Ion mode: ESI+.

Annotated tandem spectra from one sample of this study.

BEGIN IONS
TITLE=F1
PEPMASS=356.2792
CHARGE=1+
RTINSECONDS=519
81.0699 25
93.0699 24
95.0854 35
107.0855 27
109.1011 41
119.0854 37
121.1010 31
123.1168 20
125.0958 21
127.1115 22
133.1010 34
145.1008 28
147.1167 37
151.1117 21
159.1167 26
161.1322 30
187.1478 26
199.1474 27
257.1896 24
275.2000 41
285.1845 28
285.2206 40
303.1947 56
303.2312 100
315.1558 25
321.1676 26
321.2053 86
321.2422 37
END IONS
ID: Ion C20H38NO4+, likely [M+NH4]+ of C20H34O4; structure open. (p = 0.98).
Peaks: 321.2422: C20H33O3+ (loss of H2O + NH3); 303.2312: C20H31O2+ (loss of 2 H2O + NH3); 285.2206: C20H29O+ (loss of H9NO3); 275.2000: C18H27O2+ (loss of C2H11NO2); 257.1896: C18H25O+ (loss of C2H13NO3); 187.1478: C14H19+; 161.1322: C12H17+; 151.1117: C10H15O+; 147.1167: C11H15+; 127.1115: C8H15O+; 125.0958: C8H13O+; 123.1168: C9H15+; 119.0854: C9H11+; 109.1011: C8H13+; 107.0855: C8H11+; 95.0854: C7H11+; 93.0699: C7H9+; 81.0699: C6H9+

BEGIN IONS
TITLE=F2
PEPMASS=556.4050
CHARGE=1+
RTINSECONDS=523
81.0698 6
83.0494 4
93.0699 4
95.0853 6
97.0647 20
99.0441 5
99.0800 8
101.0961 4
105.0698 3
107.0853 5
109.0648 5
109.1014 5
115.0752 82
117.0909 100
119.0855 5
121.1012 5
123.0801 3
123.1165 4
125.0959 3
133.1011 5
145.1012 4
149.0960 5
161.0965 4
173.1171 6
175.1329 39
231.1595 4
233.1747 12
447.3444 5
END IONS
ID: Ion C27H58NO10+, likely [M+NH4]+ of C27H54O10; structure open. (p = 0.93).
Peaks: 233.1747: C12H25O4+; 175.1329: C9H19O3+; 173.1171: C9H17O3+; 149.0960: C10H13O+; 119.0855: C9H11+; 117.0909: C6H13O2+; 115.0752: C6H11O2+; 109.1014: C8H13+; 109.0648: C7H9O+; 107.0853: C8H11+; 101.0961: C6H13O+; 99.0800: C6H11O+; 99.0441: C5H7O2+; 97.0647: C6H9O+; 95.0853: C7H11+; 81.0698: C6H9+

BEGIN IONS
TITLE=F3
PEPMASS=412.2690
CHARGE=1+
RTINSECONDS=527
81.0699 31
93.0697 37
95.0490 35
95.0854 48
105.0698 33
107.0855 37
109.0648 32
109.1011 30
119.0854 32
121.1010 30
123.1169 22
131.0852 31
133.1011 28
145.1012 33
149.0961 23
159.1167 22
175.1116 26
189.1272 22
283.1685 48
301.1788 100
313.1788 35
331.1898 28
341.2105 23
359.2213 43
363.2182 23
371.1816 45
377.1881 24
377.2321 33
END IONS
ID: Ion C22H38NO6+, likely [M+NH4]+ of C22H34O6; structure open. (p = 0.99).
Peaks: 377.2321: C22H33O5+ (loss of H2O + NH3); 359.2213: C22H31O4+ (loss of 2 H2O + NH3); 341.2105: C22H29O3+ (loss of H9NO3); 331.1898: C20H27O4+ (loss of C2H11NO2); 313.1788: C20H25O3+ (loss of C2H13NO3); 301.1788: C19H25O3+; 283.1685: C19H23O2+; 189.1272: C13H17O+; 175.1116: C12H15O+; 149.0961: C10H13O+; 131.0852: C10H11+; 123.1169: C9H15+; 119.0854: C9H11+; 109.1011: C8H13+; 109.0648: C7H9O+; 107.0855: C8H11+; 105.0698: C8H9+; 95.0854: C7H11+; 95.0490: C6H7O+; 93.0697: C7H9+; 81.0699: C6H9+
